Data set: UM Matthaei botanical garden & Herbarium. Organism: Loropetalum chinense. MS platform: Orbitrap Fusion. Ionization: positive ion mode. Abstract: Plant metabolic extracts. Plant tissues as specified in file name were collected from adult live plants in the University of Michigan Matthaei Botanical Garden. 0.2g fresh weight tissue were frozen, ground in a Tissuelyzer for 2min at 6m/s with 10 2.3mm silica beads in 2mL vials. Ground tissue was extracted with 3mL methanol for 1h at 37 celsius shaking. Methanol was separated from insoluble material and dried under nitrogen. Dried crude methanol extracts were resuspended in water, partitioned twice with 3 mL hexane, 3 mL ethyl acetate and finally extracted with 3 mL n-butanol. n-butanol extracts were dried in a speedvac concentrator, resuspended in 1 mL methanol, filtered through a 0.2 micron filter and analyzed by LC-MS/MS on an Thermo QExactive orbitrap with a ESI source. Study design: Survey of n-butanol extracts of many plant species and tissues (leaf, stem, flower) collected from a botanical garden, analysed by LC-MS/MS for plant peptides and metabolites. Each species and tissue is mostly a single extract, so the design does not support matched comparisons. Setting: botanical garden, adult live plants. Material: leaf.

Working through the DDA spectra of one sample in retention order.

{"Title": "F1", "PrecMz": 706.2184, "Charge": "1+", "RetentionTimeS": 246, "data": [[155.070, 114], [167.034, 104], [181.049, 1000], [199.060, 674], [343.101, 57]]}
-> Likely formula C29H36O19 ([M+NH4]+, ion C29H40NO19+). Likely class: Tannins. Estimated probability 0.97.

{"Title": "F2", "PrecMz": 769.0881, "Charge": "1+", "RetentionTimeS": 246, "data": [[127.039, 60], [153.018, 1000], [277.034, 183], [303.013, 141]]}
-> The ion is C34H25O21+. Estimated probability 0.98.

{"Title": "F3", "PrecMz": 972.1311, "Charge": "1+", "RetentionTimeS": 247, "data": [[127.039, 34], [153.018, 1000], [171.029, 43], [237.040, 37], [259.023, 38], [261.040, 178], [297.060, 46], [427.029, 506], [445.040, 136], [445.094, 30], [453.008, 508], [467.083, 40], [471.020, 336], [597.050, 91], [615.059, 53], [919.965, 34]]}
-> The ion is C41H34NO27+. Estimated probability 0.94.

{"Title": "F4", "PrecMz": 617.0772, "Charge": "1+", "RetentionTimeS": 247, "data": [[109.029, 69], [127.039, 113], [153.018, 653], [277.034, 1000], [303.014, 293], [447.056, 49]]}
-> The ion is C27H21O17+. Estimated probability 0.99.

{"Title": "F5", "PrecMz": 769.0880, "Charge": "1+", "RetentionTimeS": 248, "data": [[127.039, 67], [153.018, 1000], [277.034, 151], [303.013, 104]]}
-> The ion is C34H25O21+. Estimated probability 0.98.

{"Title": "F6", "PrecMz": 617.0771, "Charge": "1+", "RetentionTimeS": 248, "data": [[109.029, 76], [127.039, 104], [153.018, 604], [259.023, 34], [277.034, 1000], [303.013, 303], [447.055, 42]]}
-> The ion is C27H21O17+. Estimated probability 0.99.

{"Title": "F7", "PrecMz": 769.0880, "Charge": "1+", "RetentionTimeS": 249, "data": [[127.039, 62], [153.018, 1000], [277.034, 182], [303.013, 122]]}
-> The ion is C34H25O21+. Estimated probability 0.98.

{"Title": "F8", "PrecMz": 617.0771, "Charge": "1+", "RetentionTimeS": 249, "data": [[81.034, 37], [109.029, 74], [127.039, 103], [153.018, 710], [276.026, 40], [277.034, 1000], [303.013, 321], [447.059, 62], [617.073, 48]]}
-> The ion is C27H21O17+. Estimated probability 0.99.

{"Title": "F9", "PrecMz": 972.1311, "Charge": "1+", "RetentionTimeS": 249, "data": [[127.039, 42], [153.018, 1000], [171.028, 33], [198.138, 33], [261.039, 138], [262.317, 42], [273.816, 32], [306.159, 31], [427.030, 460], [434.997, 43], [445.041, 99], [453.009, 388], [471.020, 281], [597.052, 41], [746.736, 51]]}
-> The ion is C41H34NO27+. Estimated probability 0.94.

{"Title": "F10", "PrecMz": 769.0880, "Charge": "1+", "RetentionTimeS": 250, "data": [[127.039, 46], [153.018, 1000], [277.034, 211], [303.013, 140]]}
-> The ion is C34H25O21+. Likely class: Tannins. Estimated probability 0.98.

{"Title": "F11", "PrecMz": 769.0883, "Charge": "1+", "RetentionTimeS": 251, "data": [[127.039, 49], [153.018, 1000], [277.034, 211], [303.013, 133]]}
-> The ion is C34H25O21+. Estimated probability 0.98.

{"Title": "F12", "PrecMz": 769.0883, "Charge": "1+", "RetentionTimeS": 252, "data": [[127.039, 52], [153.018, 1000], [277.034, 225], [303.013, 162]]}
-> The ion is C34H25O21+. Estimated probability 0.98.

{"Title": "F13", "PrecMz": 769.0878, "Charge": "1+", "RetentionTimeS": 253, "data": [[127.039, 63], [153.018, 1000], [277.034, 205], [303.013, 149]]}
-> The ion is C34H25O21+. Likely class: Tannins. Estimated probability 0.98.

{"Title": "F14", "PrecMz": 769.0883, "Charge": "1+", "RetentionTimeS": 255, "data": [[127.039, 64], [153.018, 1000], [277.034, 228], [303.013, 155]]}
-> The ion is C34H25O21+. Estimated probability 0.98.

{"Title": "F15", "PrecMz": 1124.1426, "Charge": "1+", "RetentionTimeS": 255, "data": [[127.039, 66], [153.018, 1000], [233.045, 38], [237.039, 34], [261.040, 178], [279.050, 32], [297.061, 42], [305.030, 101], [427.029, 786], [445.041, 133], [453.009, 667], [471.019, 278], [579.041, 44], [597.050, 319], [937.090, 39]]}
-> The ion is C48H38NO31+. Estimated probability 0.99.

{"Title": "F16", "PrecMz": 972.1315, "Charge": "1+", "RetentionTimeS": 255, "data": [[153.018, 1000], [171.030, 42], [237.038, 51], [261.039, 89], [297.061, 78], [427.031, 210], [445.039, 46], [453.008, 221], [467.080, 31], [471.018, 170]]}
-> The ion is C41H34NO27+. Estimated probability 0.94.

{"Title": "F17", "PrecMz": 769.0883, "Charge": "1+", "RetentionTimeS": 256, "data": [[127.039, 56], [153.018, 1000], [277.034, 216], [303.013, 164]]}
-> The ion is C34H25O21+. Estimated probability 0.98.

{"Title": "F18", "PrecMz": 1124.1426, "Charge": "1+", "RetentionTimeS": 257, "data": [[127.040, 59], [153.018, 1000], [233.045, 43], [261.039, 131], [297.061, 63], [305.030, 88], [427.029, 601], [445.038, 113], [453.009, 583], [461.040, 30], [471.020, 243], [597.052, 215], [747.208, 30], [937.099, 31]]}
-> The ion is C48H38NO31+. Estimated probability 0.99.

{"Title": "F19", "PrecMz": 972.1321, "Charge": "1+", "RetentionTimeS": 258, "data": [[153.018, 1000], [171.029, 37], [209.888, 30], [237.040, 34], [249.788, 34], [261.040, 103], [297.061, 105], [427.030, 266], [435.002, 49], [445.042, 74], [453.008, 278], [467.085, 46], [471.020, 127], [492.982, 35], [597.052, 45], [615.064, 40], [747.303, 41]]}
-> The ion is C41H34NO27+. Estimated probability 0.94.

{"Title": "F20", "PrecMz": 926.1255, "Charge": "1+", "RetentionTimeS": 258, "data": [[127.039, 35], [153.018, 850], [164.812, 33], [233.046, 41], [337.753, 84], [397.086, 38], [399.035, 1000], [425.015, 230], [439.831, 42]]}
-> Unknown.

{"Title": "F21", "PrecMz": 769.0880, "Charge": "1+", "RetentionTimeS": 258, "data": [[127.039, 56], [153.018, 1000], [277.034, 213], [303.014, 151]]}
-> The ion is C34H25O21+. Likely class: Tannins. Estimated probability 0.98.

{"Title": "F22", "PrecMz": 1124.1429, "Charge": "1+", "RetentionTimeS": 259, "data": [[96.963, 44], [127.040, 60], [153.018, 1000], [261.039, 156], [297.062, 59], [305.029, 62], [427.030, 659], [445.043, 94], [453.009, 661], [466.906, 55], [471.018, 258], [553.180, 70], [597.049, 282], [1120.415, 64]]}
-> The ion is C48H38NO31+. Estimated probability 0.99.

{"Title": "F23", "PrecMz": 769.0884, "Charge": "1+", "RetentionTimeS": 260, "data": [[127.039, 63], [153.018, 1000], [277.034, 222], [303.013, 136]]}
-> The ion is C34H25O21+. Estimated probability 0.98.

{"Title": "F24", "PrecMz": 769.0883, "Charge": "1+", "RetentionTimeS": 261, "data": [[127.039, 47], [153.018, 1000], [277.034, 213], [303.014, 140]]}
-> The ion is C34H25O21+. Estimated probability 0.98.

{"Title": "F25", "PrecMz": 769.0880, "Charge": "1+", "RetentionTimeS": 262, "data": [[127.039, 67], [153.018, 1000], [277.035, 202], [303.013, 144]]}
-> The ion is C34H25O21+. Estimated probability 0.98.
